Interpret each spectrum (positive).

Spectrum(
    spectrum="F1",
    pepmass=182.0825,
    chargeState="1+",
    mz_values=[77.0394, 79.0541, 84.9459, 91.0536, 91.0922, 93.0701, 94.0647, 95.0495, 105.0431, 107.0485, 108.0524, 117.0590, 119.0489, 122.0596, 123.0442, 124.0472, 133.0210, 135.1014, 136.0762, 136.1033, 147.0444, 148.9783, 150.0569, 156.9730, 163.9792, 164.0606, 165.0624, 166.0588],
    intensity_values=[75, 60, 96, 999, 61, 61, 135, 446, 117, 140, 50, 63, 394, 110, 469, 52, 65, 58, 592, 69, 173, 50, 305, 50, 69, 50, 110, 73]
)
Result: Ion formula C9H12NO3+; adduct and structure open. (p = 1.00). Retention 0.5 min.
Fragment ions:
77.0394 = C6H5+
79.0541 = C6H7+
91.0536 = C7H7+
93.0701 = C7H9+
94.0647 = C6H8N+
95.0495 = C6H7O+
107.0485 = C7H7O+
119.0489 = C8H7O+
122.0596 = C7H8NO+
123.0442 = C7H7O2+
136.0762 = C8H10NO+
147.0444 = C9H7O2+

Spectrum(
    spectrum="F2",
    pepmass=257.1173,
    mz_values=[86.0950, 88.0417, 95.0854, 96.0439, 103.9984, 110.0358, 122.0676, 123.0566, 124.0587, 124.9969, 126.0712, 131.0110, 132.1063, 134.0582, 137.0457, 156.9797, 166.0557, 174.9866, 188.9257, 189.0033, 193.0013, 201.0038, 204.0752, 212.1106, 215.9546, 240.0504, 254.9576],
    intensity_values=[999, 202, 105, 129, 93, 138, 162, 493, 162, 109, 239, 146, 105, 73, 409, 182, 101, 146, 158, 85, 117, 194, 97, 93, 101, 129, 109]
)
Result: Not annotated. Retention 0.6 min.

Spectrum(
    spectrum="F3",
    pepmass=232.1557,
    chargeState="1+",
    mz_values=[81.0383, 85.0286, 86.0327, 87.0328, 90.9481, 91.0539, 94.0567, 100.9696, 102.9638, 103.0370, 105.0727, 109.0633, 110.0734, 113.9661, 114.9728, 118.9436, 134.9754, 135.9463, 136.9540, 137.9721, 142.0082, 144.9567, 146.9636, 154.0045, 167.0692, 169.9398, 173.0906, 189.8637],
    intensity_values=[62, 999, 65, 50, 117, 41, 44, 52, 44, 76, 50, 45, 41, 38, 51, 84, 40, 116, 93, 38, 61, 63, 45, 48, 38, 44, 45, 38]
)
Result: Ion formula C11H22NO4+; adduct and structure open. (p = 0.99). Retention 1.7 min.
Fragment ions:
85.0286 = C4H5O2+
91.0539 = C7H7+

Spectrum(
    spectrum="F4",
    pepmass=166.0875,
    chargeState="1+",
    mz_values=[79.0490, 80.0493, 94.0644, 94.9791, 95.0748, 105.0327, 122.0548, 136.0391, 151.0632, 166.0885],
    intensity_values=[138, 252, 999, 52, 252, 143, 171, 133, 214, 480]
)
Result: Ion formula C9H12NO2+; adduct and structure open. (p = 0.94). Retention 2.9 min.
Possible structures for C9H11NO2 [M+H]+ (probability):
2,3-dimethyl-5-(methylamino)cyclohexa-2,5-diene-1,4-dione, CNC1=CC(=O)C(C)=C(C)C1=O: 12%
2-(dimethylamino)-5-methylcyclohexa-2,5-diene-1,4-dione, CC1=CC(=O)C(N(C)C)=CC1=O: 4%
something else: 84%
Fragment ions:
80.0493 = C5H6N+
94.0644 = C6H8N+
105.0327 = C7H5O+
136.0391 = C7H6NO2+
151.0632 = C8H9NO2+•
166.0885 = precursor

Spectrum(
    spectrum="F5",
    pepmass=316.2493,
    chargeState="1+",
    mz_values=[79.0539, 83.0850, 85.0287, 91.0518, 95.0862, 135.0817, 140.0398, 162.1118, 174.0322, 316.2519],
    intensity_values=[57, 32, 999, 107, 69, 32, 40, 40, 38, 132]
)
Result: Ion formula C17H34NO4+; adduct and structure open. (p = 1.00). Retention 2.9 min.
Fragment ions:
79.0539 = C6H7+
85.0287 = C4H5O2+
95.0862 = C7H11+
316.2519 = precursor

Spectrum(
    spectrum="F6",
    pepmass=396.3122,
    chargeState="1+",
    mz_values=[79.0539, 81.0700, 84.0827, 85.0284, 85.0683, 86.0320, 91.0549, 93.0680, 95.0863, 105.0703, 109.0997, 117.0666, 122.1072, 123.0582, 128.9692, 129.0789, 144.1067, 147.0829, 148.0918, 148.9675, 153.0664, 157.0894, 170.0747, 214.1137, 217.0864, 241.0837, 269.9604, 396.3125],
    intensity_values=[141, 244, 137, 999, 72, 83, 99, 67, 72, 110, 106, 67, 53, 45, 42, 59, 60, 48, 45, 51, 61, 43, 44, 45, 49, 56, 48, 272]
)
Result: Ion formula C23H42NO4+; adduct and structure open. (p = 0.94). Retention 3.3 min.
Fragment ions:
79.0539 = C6H7+
81.0700 = C6H9+
85.0284 = C4H5O2+
91.0549 = C7H7+
95.0863 = C7H11+
105.0703 = C8H9+
396.3125 = precursor

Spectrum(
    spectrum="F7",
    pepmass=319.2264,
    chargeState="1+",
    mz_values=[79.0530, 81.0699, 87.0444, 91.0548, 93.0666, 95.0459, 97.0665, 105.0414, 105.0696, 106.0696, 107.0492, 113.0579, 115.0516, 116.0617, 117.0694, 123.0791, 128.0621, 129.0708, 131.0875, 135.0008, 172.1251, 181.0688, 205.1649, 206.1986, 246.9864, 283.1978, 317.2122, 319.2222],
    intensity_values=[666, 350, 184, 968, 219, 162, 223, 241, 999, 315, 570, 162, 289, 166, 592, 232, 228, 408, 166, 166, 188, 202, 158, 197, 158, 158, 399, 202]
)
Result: Ion formula C18H32NaO3+; adduct and structure open. Another ion of the same compound would help confirm this. (p = 0.98). Retention 3.8 min.
Fragment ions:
81.0699 = C6H9+
87.0444 = C4H7O2+
91.0548 = C7H7+
95.0459 = C4H8NaO+
105.0696 = C8H9+
107.0492 = C7H7O+
113.0579 = C4H10NaO2+
116.0617 = C9H8+•
117.0694 = C9H9+
123.0791 = C6H12NaO+
129.0708 = C10H9+
172.1251 = C13H16+•
319.2222 = precursor

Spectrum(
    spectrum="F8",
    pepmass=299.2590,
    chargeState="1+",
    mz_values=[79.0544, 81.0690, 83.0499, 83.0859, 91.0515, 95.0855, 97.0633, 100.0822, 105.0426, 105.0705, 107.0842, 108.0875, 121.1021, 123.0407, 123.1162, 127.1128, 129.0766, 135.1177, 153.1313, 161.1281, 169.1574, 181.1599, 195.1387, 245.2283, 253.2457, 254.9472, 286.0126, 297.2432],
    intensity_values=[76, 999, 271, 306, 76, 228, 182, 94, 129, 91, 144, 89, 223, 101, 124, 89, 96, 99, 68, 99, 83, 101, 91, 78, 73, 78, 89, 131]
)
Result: Ion formula C18H35O3+; adduct and structure open. (p = 0.99). Retention 3.9 min.
Possible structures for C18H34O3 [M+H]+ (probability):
FA 18:1+1O, CCCCCCCCC1OC1CCCCCCCC(=O)O: 26%
10-Oxooctadecanoic acid, CCCCCCCCC(=O)CCCCCCCCC(=O)O: 5%
something else: 69%
Fragment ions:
79.0544 = C6H7+
81.0690 = C6H9+
83.0499 = C5H7O+
83.0859 = C6H11+
95.0855 = C7H11+
105.0705 = C8H9+
121.1021 = C9H13+
123.1162 = C9H15+
127.1128 = C8H15O+
135.1177 = C10H15+
181.1599 = C12H21O+
245.2283 = C18H29+

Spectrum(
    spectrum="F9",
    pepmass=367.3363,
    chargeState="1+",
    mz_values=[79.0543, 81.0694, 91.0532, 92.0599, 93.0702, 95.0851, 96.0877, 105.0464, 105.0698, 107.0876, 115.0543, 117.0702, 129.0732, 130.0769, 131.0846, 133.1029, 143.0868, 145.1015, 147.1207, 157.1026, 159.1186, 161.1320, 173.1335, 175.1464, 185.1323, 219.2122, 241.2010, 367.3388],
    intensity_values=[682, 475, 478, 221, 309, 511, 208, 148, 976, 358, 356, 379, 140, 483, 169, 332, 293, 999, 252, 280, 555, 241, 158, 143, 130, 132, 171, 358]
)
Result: Ion formula probably C27H43+. Likely class: Steroids and steroid derivatives. (p = 0.84). Retention 4.4 min.
Fragment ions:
79.0543 = C6H7+
81.0694 = C6H9+
93.0702 = C7H9+
95.0851 = C7H11+
105.0698 = C8H9+
115.0543 = C9H7+
117.0702 = C9H9+
143.0868 = C11H11+
145.1015 = C11H13+
157.1026 = C12H13+
161.1320 = C12H17+
173.1335 = C13H17+
185.1323 = C14H17+
219.2122 = C16H27+
367.3388 = precursor

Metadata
Organism or sample type: Mus musculus
MS platform: maXis
Sample: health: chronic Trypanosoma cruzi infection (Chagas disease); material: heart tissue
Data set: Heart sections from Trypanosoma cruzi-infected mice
